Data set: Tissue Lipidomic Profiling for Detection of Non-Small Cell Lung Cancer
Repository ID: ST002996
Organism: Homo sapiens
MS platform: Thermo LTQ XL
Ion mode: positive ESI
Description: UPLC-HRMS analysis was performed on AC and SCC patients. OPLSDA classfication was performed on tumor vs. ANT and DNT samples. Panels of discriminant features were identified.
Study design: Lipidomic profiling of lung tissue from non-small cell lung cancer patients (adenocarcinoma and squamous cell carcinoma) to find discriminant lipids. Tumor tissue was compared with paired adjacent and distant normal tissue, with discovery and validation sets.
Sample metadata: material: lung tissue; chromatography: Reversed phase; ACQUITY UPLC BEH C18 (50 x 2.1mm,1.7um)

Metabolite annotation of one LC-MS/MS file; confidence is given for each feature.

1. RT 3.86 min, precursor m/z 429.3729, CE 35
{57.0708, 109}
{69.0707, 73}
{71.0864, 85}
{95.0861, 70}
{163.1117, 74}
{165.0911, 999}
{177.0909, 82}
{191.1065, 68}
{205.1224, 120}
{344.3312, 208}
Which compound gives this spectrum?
Composition C29H49O2+; not identified further. (p = 0.99).
Assigned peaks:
  69.0707: C5H9+
  71.0864: C5H11+
  95.0861: C7H11+
  163.1117: C11H15O+
  165.0911: C10H13O2+
  177.0909: C11H13O2+
  191.1065: C12H15O2+
  205.1224: C13H17O2+
Structure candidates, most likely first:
  Cc1c(C)c2c(c(C)c1O)C=CC(C)(CCCC(C)CCCC(C)CCCC(C)C)O2 as [M+H]+, p=12%
  Tocopherylquinone, CC1=C(C)C(=O)C(CCC(C)(O)CCCC(C)CCCC(C)CCCC(C)C)=C(C)C1=O as [M+H-H2O]+, p=9%
  Cc1c(C)c2c(c(C)c1O)CCC(C)(CCCC(C)CCCC(C)CCCC(C)(C)O)O2 as [M+H-H2O]+, p=4%
  13-hydroxy-alpha-tocopherol, Cc1c(C)c2c(c(C)c1O)CCC(C)(CCCC(C)CCCC(C)CCCC(C)CO)O2 as [M+H-H2O]+, p=3%
  not listed, p=72%

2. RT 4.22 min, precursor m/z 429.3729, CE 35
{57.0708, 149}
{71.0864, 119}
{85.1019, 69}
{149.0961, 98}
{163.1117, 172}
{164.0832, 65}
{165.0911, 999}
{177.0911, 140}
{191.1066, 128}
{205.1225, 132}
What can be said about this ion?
Composition C29H49O2+; not identified further. Class: Prenol lipids. (p = 0.99).
Assigned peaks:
  71.0864: C5H11+
  85.1019: C6H13+
  149.0961: C10H13O+
  163.1117: C11H15O+
  165.0911: C10H13O2+
  177.0911: C11H13O2+
  191.1066: C12H15O2+
  205.1225: C13H17O2+
Structure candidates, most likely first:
  Cc1c(C)c2c(c(C)c1O)C=CC(C)(CCCC(C)CCCC(C)CCCC(C)C)O2 as [M+H]+, p=12%
  Tocopherylquinone, CC1=C(C)C(=O)C(CCC(C)(O)CCCC(C)CCCC(C)CCCC(C)C)=C(C)C1=O as [M+H-H2O]+, p=9%
  Cc1c(C)c2c(c(C)c1O)CCC(C)(CCCC(C)CCCC(C)CCCC(C)(C)O)O2 as [M+H-H2O]+, p=4%
  13-hydroxy-alpha-tocopherol, Cc1c(C)c2c(c(C)c1O)CCC(C)(CCCC(C)CCCC(C)CCCC(C)CO)O2 as [M+H-H2O]+, p=3%
  not listed, p=72%

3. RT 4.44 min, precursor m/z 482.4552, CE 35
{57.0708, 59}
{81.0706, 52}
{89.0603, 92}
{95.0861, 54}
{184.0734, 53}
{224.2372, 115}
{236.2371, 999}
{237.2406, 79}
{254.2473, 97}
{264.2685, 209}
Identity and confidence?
Likely formula C30H59NO3 ([M+H]+, ion C30H60NO3+). (p = 0.96).
Assigned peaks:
  57.0708: C4H9+
  81.0706: C6H9+
  95.0861: C7H11+
  224.2372: C15H30N+
  236.2371: C16H30N+
  254.2473: C16H32NO+
  264.2685: C18H34N+

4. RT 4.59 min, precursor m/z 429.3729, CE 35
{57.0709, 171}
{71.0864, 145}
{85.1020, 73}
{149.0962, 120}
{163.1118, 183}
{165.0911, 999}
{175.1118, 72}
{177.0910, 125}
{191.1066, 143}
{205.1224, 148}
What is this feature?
Composition C29H49O2+; not identified further. (p = 0.99).
Assigned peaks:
  71.0864: C5H11+
  85.1020: C6H13+
  149.0962: C10H13O+
  163.1118: C11H15O+
  165.0911: C10H13O2+
  175.1118: C12H15O+
  177.0910: C11H13O2+
  191.1066: C12H15O2+
  205.1224: C13H17O2+
Structure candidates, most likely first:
  Cc1c(C)c2c(c(C)c1O)C=CC(C)(CCCC(C)CCCC(C)CCCC(C)C)O2 as [M+H]+, p=12%
  Tocopherylquinone, CC1=C(C)C(=O)C(CCC(C)(O)CCCC(C)CCCC(C)CCCC(C)C)=C(C)C1=O as [M+H-H2O]+, p=9%
  Cc1c(C)c2c(c(C)c1O)CCC(C)(CCCC(C)CCCC(C)CCCC(C)(C)O)O2 as [M+H-H2O]+, p=4%
  13-hydroxy-alpha-tocopherol, Cc1c(C)c2c(c(C)c1O)CCC(C)(CCCC(C)CCCC(C)CCCC(C)CO)O2 as [M+H-H2O]+, p=3%
  not listed, p=72%

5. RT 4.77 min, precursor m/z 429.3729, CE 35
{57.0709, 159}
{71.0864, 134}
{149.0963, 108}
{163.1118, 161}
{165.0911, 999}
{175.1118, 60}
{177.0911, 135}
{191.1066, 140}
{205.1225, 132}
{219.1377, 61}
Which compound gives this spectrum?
Composition C29H49O2+; not identified further. (p = 0.99).
Assigned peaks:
  71.0864: C5H11+
  149.0963: C10H13O+
  163.1118: C11H15O+
  165.0911: C10H13O2+
  175.1118: C12H15O+
  177.0911: C11H13O2+
  191.1066: C12H15O2+
  205.1225: C13H17O2+
  219.1377: C14H19O2+
Structure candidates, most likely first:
  Cc1c(C)c2c(c(C)c1O)C=CC(C)(CCCC(C)CCCC(C)CCCC(C)C)O2 as [M+H]+, p=12%
  Tocopherylquinone, CC1=C(C)C(=O)C(CCC(C)(O)CCCC(C)CCCC(C)CCCC(C)C)=C(C)C1=O as [M+H-H2O]+, p=9%
  Cc1c(C)c2c(c(C)c1O)CCC(C)(CCCC(C)CCCC(C)CCCC(C)(C)O)O2 as [M+H-H2O]+, p=4%
  13-hydroxy-alpha-tocopherol, Cc1c(C)c2c(c(C)c1O)CCC(C)(CCCC(C)CCCC(C)CCCC(C)CO)O2 as [M+H-H2O]+, p=3%
  not listed, p=72%

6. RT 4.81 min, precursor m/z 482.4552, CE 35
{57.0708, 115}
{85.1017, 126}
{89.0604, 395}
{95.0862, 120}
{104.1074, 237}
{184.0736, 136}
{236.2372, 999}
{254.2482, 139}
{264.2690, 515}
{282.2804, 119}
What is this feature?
Level 3: Cer 30:1;O2 | C30H59NO3 | [M+H]+.
Assigned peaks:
  57.0708: C4H9+
  85.1017: C6H13+
  95.0862: C7H11+
  236.2372: C16H30N+
  254.2482: C16H32NO+
  264.2690: C18H34N+

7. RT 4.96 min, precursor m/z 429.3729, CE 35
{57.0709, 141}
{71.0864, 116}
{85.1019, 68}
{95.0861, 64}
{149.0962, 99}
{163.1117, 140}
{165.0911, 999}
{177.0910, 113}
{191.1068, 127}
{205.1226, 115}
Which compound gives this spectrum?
Composition C29H49O2+; not identified further. (p = 0.99).
Assigned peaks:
  71.0864: C5H11+
  85.1019: C6H13+
  95.0861: C7H11+
  149.0962: C10H13O+
  163.1117: C11H15O+
  165.0911: C10H13O2+
  177.0910: C11H13O2+
  191.1068: C12H15O2+
  205.1226: C13H17O2+
Structure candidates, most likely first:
  Cc1c(C)c2c(c(C)c1O)C=CC(C)(CCCC(C)CCCC(C)CCCC(C)C)O2 as [M+H]+, p=12%
  Tocopherylquinone, CC1=C(C)C(=O)C(CCC(C)(O)CCCC(C)CCCC(C)CCCC(C)C)=C(C)C1=O as [M+H-H2O]+, p=9%
  Cc1c(C)c2c(c(C)c1O)CCC(C)(CCCC(C)CCCC(C)CCCC(C)(C)O)O2 as [M+H-H2O]+, p=4%
  13-hydroxy-alpha-tocopherol, Cc1c(C)c2c(c(C)c1O)CCC(C)(CCCC(C)CCCC(C)CCCC(C)CO)O2 as [M+H-H2O]+, p=3%
  not listed, p=72%

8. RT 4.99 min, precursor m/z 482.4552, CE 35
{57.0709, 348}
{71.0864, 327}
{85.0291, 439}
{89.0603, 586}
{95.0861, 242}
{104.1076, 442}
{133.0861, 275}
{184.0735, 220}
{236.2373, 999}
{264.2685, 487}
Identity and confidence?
Lipid: Cer 30:1;O2 (C30H59NO3, [M+H]+).
Assigned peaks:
  71.0864: C5H11+
  85.0291: C4H5O2+
  95.0861: C7H11+
  236.2373: C16H30N+
  264.2685: C18H34N+

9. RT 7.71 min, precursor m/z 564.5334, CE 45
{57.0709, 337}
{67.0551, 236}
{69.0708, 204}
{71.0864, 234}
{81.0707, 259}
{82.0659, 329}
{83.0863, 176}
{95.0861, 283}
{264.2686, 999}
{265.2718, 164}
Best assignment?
ceramide; Cer 18:1;O2/18:1; C36H69NO3; [M+H]+.
Assigned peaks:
  67.0551: C5H7+
  69.0708: C5H9+
  71.0864: C5H11+
  81.0707: C6H9+
  82.0659: C5H8N+
  83.0863: C6H11+
  95.0861: C7H11+
  264.2686: C18H34N+

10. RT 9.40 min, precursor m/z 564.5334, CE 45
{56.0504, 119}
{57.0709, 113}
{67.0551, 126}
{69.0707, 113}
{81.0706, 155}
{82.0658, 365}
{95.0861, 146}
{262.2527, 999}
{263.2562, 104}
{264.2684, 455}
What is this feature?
Lipid: Cer 36:2;O2 (C36H69NO3, [M+H]+).
Assigned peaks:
  67.0551: C5H7+
  69.0707: C5H9+
  81.0706: C6H9+
  82.0658: C5H8N+
  95.0861: C7H11+
  262.2527: C18H32N+
  264.2684: C18H34N+
